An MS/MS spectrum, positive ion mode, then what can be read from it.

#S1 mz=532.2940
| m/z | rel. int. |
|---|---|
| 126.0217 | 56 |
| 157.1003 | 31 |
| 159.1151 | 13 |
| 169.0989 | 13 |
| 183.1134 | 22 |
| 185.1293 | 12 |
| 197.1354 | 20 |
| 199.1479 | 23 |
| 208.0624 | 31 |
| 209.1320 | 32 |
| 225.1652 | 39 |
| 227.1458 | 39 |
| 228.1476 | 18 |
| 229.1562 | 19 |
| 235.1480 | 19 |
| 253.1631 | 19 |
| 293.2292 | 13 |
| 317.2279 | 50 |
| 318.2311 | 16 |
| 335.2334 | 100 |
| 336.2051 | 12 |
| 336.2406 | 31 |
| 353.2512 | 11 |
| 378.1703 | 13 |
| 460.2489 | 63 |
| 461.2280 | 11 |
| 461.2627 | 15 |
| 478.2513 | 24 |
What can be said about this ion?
Ion C26H46NO8S+, likely [M+H]+ of C26H45NO8S; structure open. It comes off at 3.6 min.
Peak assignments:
- 126.0217 C2H8NO3S+
- 157.1003 C12H13+
- 159.1151 C12H15+
- 197.1354 C12H21S+
- 199.1479 C15H19+
- 208.0624 C7H14NO4S+
- 209.1320 C16H17+
- 227.1458 C13H23OS+
- 229.1562 C16H21O+
- 235.1480 C18H19+
- 335.2334 C24H31O+
- 336.2406 C16H34NO6+
- 460.2489 C26H38NO4S+

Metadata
Source given for the study: animalia
MS platform: maXis
Preparation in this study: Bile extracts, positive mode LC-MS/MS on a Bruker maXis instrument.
Method: positive mode LC-MS/MS, maXis
Material: bile
Title: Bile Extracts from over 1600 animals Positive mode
